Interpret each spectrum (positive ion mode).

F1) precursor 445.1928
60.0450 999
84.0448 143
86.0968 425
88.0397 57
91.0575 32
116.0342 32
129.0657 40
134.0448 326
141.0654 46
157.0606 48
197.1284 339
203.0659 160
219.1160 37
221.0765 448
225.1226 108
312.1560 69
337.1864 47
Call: Ion C18H29N4O9+, likely [M+H]+ of C18H28N4O9; structure open. Eluted at 214 s.
Fragment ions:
312.1560: C14H22N3O5+
221.0765: C7H13N2O6+
203.0659: C7H11N2O5+
197.1284: C10H17N2O2+
157.0606: C6H9N2O3+
141.0654: C6H9N2O2+
134.0448: C4H8NO4+
129.0657: C5H9N2O2+
88.0397: C3H6NO2+
86.0968: C5H12N+
84.0448: C4H6NO+
60.0450: C2H6NO+
Possible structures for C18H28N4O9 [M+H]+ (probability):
CC(C)CC(NC(=O)C1CCC(=O)N1)C(=O)NC(CO)C(=O)NC(CC(=O)O)C(=O)O (in silico): 0.17
CCC(C)C(NC(=O)C1CCC(=O)N1)C(=O)NC(CO)C(=O)NC(CC(=O)O)C(=O)O (in silico): 0.03
something else: 0.80

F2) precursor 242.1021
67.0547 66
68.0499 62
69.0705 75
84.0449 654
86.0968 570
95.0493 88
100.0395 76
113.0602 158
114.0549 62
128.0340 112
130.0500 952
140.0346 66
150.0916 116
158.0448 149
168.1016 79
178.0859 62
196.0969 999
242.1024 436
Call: Ion formula C11H16NO5+; adduct and structure open. Eluted at 206 s.
Fragment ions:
242.1024: C11H16NO5+ (precursor)
196.0969: C10H14NO3+
178.0859: C10H12NO2+
168.1016: C9H14NO2+
158.0448: C6H8NO4+
150.0916: C9H12NO+
140.0346: C6H6NO3+
130.0500: C5H8NO3+
128.0340: C5H6NO3+
114.0549: C5H8NO2+
113.0602: C6H9O2+
100.0395: C4H6NO2+
95.0493: C6H7O+
86.0968: C5H12N+
84.0449: C4H6NO+
69.0705: C5H9+
68.0499: C4H6N+
67.0547: C5H7+

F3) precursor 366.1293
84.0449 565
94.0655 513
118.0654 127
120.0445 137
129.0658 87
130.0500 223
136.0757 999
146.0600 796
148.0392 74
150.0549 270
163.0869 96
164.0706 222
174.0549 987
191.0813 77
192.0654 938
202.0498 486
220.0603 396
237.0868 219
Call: Ion C16H20N3O7+, likely [M+H]+ of C16H19N3O7; structure open. Eluted at 188 s.
Fragment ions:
237.0868: C11H13N2O4+
220.0603: C11H10NO4+
202.0498: C11H8NO3+
192.0654: C10H10NO3+
191.0813: C10H11N2O2+
174.0549: C10H8NO2+
164.0706: C9H10NO2+
163.0869: C9H11N2O+
150.0549: C8H8NO2+
148.0392: C8H6NO2+
146.0600: C9H8NO+
136.0757: C8H10NO+
130.0500: C5H8NO3+
129.0658: C5H9N2O2+
120.0445: C7H6NO+
118.0654: C8H8N+
94.0655: C6H8N+
84.0449: C4H6NO+
Possible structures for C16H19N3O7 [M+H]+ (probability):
NC(CCC(=O)NC(CC(=O)c1ccccc1NC=O)C(=O)O)C(=O)O (in silico): 0.15
something else: 0.85

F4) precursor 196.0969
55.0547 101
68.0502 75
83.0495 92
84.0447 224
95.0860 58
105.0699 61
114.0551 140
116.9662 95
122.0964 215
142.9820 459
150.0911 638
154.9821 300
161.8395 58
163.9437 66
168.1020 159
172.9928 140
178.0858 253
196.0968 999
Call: Ion formula C10H14NO3+; adduct and structure open. Eluted at 268 s.
Fragment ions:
196.0968: C10H14NO3+ (precursor)
178.0858: C10H12NO2+
168.1020: C9H14NO2+
150.0911: C9H12NO+
122.0964: C8H12N+
114.0551: C5H8NO2+
105.0699: C8H9+
95.0860: C7H11+
84.0447: C4H6NO+
83.0495: C5H7O+
68.0502: C4H6N+
55.0547: C4H7+

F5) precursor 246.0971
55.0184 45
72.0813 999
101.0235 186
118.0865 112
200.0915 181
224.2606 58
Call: Ion C10H16NO6+, likely [M+H]+ of C10H15NO6; structure open. Eluted at 178 s.
Fragment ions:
200.0915: C9H14NO4+
118.0865: C5H12NO2+
101.0235: C4H5O3+
72.0813: C4H10N+
55.0184: C3H3O+
Possible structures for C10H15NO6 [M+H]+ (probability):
CC(C)C(NC(=O)CCC(=O)C(=O)O)C(=O)O (in silico): 0.07
2-formamido-3-oxo-2-propan-2-ylhexanedioic acid, CC(C)C(NC=O)(C(=O)O)C(=O)CCC(=O)O: 0.04
CC(C)C(NC(=O)C(=O)CCC(=O)O)C(=O)O (in silico): 0.03
something else: 0.86

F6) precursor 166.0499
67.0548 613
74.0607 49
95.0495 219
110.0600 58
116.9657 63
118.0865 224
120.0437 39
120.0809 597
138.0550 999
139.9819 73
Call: Ion formula C8H8NO3+; adduct and structure open. Eluted at 207 s.
Fragment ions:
138.0550: C7H8NO2+
110.0600: C6H8NO+
95.0495: C6H7O+
67.0548: C5H7+

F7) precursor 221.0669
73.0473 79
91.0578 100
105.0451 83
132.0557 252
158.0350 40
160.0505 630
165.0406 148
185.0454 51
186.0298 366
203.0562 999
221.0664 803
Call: 6-propionylpteridine-2,4(1H,3H)-dione, C9H8N4O3, [M+H]+, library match (level 2). SMILES CCC(=O)c1cnc2[nH]c(=O)[nH]c(=O)c2n1. Eluted at 230 s.
Fragment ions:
221.0664: C9H9N4O3+ (precursor)
203.0562: C9H7N4O2+
185.0454: C9H5N4O+
165.0406: C6H5N4O2+ (*c1cnc2[nH]c(=O)[nH]c(=O)c2n1)
160.0505: C8H6N3O+
132.0557: C7H6N3+
105.0451: C6H5N2+

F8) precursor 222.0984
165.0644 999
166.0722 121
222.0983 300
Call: Ion C9H12N5O2+, likely [M+H]+ of C9H11N5O2; structure open. Eluted at 202 s.
Fragment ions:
222.0983: C9H12N5O2+ (precursor)
166.0722: C6H8N5O+
165.0644: C6H7N5O+•
Possible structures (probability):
Isosepiapterin, CCC(=O)C1=Nc2c([nH]c(N)nc2=O)NC1 as [M+H]+: 0.30
Dihydrobiopterin, CC(O)C(O)C1=Nc2c([nH]c(N)nc2=O)NC1 as [M+H-H2O]+: 0.04
something else: 0.66

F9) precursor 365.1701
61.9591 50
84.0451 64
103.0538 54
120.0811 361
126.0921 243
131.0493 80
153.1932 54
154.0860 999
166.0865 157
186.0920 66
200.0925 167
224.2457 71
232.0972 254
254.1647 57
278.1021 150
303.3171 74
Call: Ion C18H25N2O6+, likely [M+H]+ of C18H24N2O6; structure open. Eluted at 254 s.
Fragment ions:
278.1021: C14H16NO5+
232.0972: C13H14NO3+
200.0925: C9H14NO4+
186.0920: C12H12NO+
166.0865: C9H12NO2+
154.0860: C8H12NO2+
131.0493: C9H7O+
126.0921: C7H12NO+
120.0811: C8H10N+
103.0538: C8H7+
84.0451: C4H6NO+
Possible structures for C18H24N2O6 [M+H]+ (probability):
CC(C)C(=O)NC(CCC(=O)NC(Cc1ccccc1)C(=O)O)C(=O)O (in silico): 0.16
CCCC(=O)NC(CCC(=O)NC(Cc1ccccc1)C(=O)O)C(=O)O (in silico): 0.06
something else: 0.78

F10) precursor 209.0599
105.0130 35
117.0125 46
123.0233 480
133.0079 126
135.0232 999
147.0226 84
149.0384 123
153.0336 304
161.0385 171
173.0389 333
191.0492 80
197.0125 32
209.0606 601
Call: The ion is best explained as C14H9O2+. Eluted at 175 s.

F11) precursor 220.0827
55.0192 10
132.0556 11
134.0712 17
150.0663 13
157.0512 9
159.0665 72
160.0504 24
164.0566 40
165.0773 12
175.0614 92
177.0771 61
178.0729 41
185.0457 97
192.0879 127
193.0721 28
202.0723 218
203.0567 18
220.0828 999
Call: Level 2: C9H9N5O2 | [M+H]+ | CCC(=O)c1cnc2[nH]c(N)nc(=O)c2n1 No standard was run, so an isomer is possible. Eluted at 228 s.
Fragment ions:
220.0828: C9H10N5O2+ (precursor)
203.0567: C9H7N4O2+
202.0723: C9H8N5O+
193.0721: C8H9N4O2+
192.0879: C8H10N5O+
185.0457: C9H5N4O+
178.0729: C7H8N5O+
177.0771: C8H9N4O+
175.0614: C8H7N4O+
165.0773: C7H9N4O+
164.0566: C6H6N5O+ (*c1cnc2[nH]c(N)nc(=O)c2n1)
160.0504: C8H6N3O+
159.0665: C8H7N4+
157.0512: C8H5N4+
150.0663: C7H8N3O+
134.0712: C7H8N3+
132.0556: C7H6N3+

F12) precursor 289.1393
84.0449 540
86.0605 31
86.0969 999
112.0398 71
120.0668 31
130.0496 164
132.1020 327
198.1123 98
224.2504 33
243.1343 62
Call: Ion C12H21N2O6+, likely [M+H]+ of C12H20N2O6; structure open. Eluted at 263 s.
Fragment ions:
243.1343: C11H19N2O4+
198.1123: C10H16NO3+
132.1020: C6H14NO2+
130.0496: C5H8NO3+
112.0398: C5H6NO2+
86.0969: C5H12N+
84.0449: C4H6NO+

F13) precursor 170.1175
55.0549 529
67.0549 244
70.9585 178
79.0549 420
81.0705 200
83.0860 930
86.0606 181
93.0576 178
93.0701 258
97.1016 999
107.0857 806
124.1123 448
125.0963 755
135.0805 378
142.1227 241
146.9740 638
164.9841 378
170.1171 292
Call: Ion formula C9H16NO2+; adduct and structure open. Eluted at 284 s.
Fragment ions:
170.1171: C9H16NO2+ (precursor)
142.1227: C8H16NO+
135.0805: C9H11O+
125.0963: C8H13O+
124.1123: C8H14N+
107.0857: C8H11+
97.1016: C7H13+
93.0701: C7H9+
93.0576: C6H7N+•
86.0606: C4H8NO+
83.0860: C6H11+
81.0705: C6H9+
79.0549: C6H7+
67.0549: C5H7+
55.0549: C4H7+

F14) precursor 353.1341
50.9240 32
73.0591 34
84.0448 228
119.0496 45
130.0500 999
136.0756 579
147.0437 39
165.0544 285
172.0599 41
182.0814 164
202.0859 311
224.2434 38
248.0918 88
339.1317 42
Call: Ion C16H21N2O7+, likely [M+H]+ of C16H20N2O7; structure open. Eluted at 208 s.
Fragment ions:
248.0918: C13H14NO4+
202.0859: C12H12NO2+
182.0814: C9H12NO3+
172.0599: C7H10NO4+
165.0544: C9H9O3+
136.0756: C8H10NO+
130.0500: C5H8NO3+
119.0496: C8H7O+
84.0448: C4H6NO+
Possible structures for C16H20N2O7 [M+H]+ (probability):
CC(=O)NC(CCC(=O)NC(Cc1ccc(O)cc1)C(=O)O)C(=O)O (in silico): 0.21
something else: 0.79

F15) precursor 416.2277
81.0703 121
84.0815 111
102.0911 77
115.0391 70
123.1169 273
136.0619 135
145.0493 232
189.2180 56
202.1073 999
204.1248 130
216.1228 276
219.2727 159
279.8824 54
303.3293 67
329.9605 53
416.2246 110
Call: Ion C20H34NO8+, likely [M+H]+ of C20H33NO8; structure open. Eluted at 244 s.
Fragment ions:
416.2246: C20H34NO8+ (precursor)
216.1228: C10H18NO4+
202.1073: C9H16NO4+
145.0493: C6H9O4+
123.1169: C9H15+
115.0391: C5H7O3+
102.0911: C5H12NO+
84.0815: C5H10N+
81.0703: C6H9+
Possible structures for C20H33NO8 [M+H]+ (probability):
COC(=O)CCC(=O)OC1CC(C)(C)N(CCOC(=O)CCC(=O)O)C(C)(C)C1 (in silico): 0.21
something else: 0.79

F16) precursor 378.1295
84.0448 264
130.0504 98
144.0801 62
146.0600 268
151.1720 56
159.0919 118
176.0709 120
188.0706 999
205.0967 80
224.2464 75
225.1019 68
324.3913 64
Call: Ion C17H20N3O7+, likely [M+H]+ of C17H19N3O7; structure open. Class: Carboxylic acids and derivatives. Eluted at 276 s.
Fragment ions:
225.1019: C14H13N2O+
205.0967: C11H13N2O2+
188.0706: C11H10NO2+
176.0709: C10H10NO2+
159.0919: C10H11N2+
146.0600: C9H8NO+
144.0801: C10H10N+
130.0504: C5H8NO3+
84.0448: C4H6NO+

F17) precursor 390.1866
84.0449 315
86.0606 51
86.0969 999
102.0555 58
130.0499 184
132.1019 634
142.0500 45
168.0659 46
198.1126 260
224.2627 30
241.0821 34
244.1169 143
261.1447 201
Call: Ion C16H28N3O8+, likely [M+H]+ of C16H27N3O8; structure open. Class: Carboxylic acids and derivatives. Eluted at 196 s.
Fragment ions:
261.1447: C11H21N2O5+
198.1126: C10H16NO3+
168.0659: C8H10NO3+
142.0500: C6H8NO3+
132.1019: C6H14NO2+
130.0499: C5H8NO3+
102.0555: C4H8NO2+
86.0969: C5H12N+
86.0606: C4H8NO+
84.0449: C4H6NO+
Possible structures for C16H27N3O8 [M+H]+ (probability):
CC(C)CC(NC(=O)CCC(NC(=O)CCC(N)C(=O)O)C(=O)O)C(=O)O (in silico): 0.19
something else: 0.81

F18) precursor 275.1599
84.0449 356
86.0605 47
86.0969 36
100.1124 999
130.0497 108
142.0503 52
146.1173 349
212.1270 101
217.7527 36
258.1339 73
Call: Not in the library, but it fragments like gamma-Glutamylleucine (CC(C)CC(NC(=O)CCC(N)C(=O)O)C(=O)O) offset by +14.0157 = +CH2. Likely C12H22N2O5, observed as [M+H]+. Likely change: one more CH2 (methylated form or homolog). Eluted at 240 s.
Fragment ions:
258.1339: C12H20NO5+
146.1173: C7H16NO2+
142.0503: C6H8NO3+
130.0497: C5H8NO3+
100.1124: C6H14N+
86.0969: C5H12N+
86.0605: C4H8NO+
84.0449: C4H6NO+

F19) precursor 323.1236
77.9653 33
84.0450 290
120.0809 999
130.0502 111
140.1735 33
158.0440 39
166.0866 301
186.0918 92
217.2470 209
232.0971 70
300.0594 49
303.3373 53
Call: Ion C15H19N2O6+, likely [M+H]+ of C15H18N2O6; structure open. Eluted at 294 s.
Fragment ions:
232.0971: C13H14NO3+
186.0918: C12H12NO+
166.0866: C9H12NO2+
130.0502: C5H8NO3+
120.0809: C8H10N+
84.0450: C4H6NO+
Possible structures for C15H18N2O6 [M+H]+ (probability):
O=CNC(CCC(=O)NC(Cc1ccccc1)C(=O)O)C(=O)O (in silico): 0.18
something else: 0.82

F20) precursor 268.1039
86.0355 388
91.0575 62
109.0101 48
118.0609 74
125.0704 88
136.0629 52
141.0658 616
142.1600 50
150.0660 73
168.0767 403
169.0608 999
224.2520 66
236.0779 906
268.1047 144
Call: Ion C10H14N5O4+, likely [M+H]+ of C10H13N5O4; structure open. Class: Diazines. Eluted at 261 s.
Fragment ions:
268.1047: C10H14N5O4+ (precursor)
236.0779: C9H10N5O3+
169.0608: C7H9N2O3+
168.0767: C7H10N3O2+
150.0660: C7H8N3O+
141.0658: C6H9N2O2+
125.0704: C6H9N2O+
118.0609: C3H8N3O2+

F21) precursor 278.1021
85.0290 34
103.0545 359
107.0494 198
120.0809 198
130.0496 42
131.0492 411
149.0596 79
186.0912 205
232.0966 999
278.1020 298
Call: Ion C14H16NO5+, likely [M+H]+ of C14H15NO5; structure open. Eluted at 197 s.
Fragment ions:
278.1020: C14H16NO5+ (precursor)
232.0966: C13H14NO3+
186.0912: C12H12NO+
149.0596: C9H9O2+
131.0492: C9H7O+
130.0496: C5H8NO3+
120.0809: C8H10N+
107.0494: C7H7O+
103.0545: C8H7+
Possible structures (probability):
O=C(O)C1CCC(=O)N1C(Cc1ccccc1)C(=O)O as [M+H]+ (in silico): 0.17
2-[[(1R)-1-carboxy-2-phenylethyl]amino]pentanedioic acid, O=C(O)CCC(NC(Cc1ccccc1)C(=O)O)C(=O)O as [M+H-H2O]+: 0.07
O=C(O)C1CC(=O)N(C(Cc2ccccc2)C(=O)O)C1 as [M+H]+: 0.05
CC(=CC(=O)O)C(=O)NC(Cc1ccccc1)C(=O)O as [M+H]+: 0.04
something else: 0.67

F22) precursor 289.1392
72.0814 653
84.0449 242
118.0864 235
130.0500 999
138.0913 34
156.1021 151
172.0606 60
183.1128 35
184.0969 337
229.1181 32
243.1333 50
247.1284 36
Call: Ion C12H21N2O6+, likely [M+H]+ of C12H20N2O6; structure open. Class: Carboxylic acids and derivatives. Eluted at 180 s.
Fragment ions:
184.0969: C9H14NO3+
172.0606: C7H10NO4+
156.1021: C8H14NO2+
130.0500: C5H8NO3+
118.0864: C5H12NO2+
84.0449: C4H6NO+
72.0814: C4H10N+
Possible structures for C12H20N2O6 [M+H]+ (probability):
CC(=O)NC(CCC(=O)NC(C(=O)O)C(C)C)C(=O)O (in silico): 0.22
something else: 0.78

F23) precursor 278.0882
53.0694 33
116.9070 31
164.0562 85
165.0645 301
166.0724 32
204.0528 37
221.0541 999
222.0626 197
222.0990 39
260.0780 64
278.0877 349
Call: Formula only (level 4): C11H11N5O4, [M+H]+. Eluted at 219 s.
Fragment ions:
278.0877: C11H12N5O4+ (precursor)
260.0780: C11H10N5O3+
222.0626: C8H8N5O3+
221.0541: C8H7N5O3+•
165.0645: C6H7N5O+•
164.0562: C6H6N5O+

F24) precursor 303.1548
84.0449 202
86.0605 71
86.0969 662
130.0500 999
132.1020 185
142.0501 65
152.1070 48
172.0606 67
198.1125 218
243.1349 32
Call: Ion C13H23N2O6+, likely [M+H]+ of C13H22N2O6; structure open. Class: Carboxylic acids and derivatives. Eluted at 271 s.
Fragment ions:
198.1125: C10H16NO3+
172.0606: C7H10NO4+
152.1070: C9H14NO+
142.0501: C6H8NO3+
132.1020: C6H14NO2+
130.0500: C5H8NO3+
86.0969: C5H12N+
86.0605: C4H8NO+
84.0449: C4H6NO+
Possible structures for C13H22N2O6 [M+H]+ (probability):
CC(=O)NC(CCC(=O)NC(CC(C)C)C(=O)O)C(=O)O (in silico): 0.19
something else: 0.81

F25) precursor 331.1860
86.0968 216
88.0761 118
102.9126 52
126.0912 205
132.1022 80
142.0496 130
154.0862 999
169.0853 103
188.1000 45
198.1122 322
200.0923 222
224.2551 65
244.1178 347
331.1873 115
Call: Ion C15H27N2O6+, likely [M+H]+ of C15H26N2O6; structure open. Eluted at 228 s.
Fragment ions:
331.1873: C15H27N2O6+ (precursor)
244.1178: C11H18NO5+
200.0923: C9H14NO4+
198.1122: C10H16NO3+
169.0853: C9H13O3+
154.0862: C8H12NO2+
142.0496: C6H8NO3+
132.1022: C6H14NO2+
126.0912: C7H12NO+
88.0761: C4H10NO+
86.0968: C5H12N+

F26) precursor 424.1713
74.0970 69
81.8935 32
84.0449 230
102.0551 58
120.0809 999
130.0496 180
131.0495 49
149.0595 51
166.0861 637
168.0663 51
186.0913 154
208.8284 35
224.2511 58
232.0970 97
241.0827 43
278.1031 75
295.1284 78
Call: Ion C19H26N3O8+, likely [M+H]+ of C19H25N3O8; structure open. Eluted at 234 s.
Fragment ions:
295.1284: C14H19N2O5+
278.1031: C14H16NO5+
241.0827: C10H13N2O5+
232.0970: C13H14NO3+
186.0913: C12H12NO+
168.0663: C8H10NO3+
166.0861: C9H12NO2+
149.0595: C9H9O2+
131.0495: C9H7O+
130.0496: C5H8NO3+
120.0809: C8H10N+
102.0551: C4H8NO2+
84.0449: C4H6NO+
74.0970: C4H12N+
Possible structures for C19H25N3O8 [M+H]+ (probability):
NC(CCC(=O)NC(CCC(=O)NC(Cc1ccccc1)C(=O)O)C(=O)O)C(=O)O (in silico): 0.17
NC(CCC(=O)NC(CCC(=O)O)C(=O)NC(Cc1ccccc1)C(=O)O)C(=O)O (in silico): 0.03
something else: 0.80

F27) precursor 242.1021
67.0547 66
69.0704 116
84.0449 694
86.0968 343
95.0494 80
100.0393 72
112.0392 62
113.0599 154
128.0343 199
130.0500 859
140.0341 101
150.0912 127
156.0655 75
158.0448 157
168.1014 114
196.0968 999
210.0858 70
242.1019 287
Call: Ion formula C11H16NO5+; adduct and structure open. Eluted at 267 s.
Fragment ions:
242.1019: C11H16NO5+ (precursor)
196.0968: C10H14NO3+
168.1014: C9H14NO2+
158.0448: C6H8NO4+
156.0655: C7H10NO3+
150.0912: C9H12NO+
140.0341: C6H6NO3+
130.0500: C5H8NO3+
128.0343: C5H6NO3+
113.0599: C6H9O2+
112.0392: C5H6NO2+
100.0393: C4H6NO2+
95.0494: C6H7O+
86.0968: C5H12N+
84.0449: C4H6NO+
69.0704: C5H9+
67.0547: C5H7+

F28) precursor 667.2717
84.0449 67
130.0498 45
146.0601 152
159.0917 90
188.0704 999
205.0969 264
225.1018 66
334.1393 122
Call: Ion formula C32H39N6O10+; adduct and structure open. Eluted at 250 s.
Fragment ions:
225.1018: C14H13N2O+
205.0969: C11H13N2O2+
188.0704: C11H10NO2+
159.0917: C10H11N2+
146.0601: C9H8NO+
130.0498: C5H8NO3+
84.0449: C4H6NO+
Possible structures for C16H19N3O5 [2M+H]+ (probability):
Golotimod, NC(CCC(=O)NC(Cc1c[nH]c2ccccc12)C(=O)O)C(=O)O: 0.30
something else: 0.70

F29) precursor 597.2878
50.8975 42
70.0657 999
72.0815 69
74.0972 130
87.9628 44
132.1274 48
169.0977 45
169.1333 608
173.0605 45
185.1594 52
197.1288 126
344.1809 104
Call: Ion C26H41N6O10+, likely [M+H]+ of C26H40N6O10; structure open. Eluted at 215 s.
Fragment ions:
344.1809: C13H24N6O5+•
197.1288: C10H17N2O2+
173.0605: C11H9O2+
169.1333: C9H17N2O+
169.0977: C8H13N2O2+
74.0972: C4H12N+
72.0815: C4H10N+
70.0657: C4H8N+

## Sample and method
Source: Synechococcus elongatus
Instrument: Q Exactive HF
Preparation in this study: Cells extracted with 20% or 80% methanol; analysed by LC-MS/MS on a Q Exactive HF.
Genotype: wild type
Strain: PCC 7942
Extract: 80% methanol
Data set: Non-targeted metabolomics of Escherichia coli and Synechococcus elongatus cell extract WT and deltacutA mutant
Keywords: CutA, PII-like
Repository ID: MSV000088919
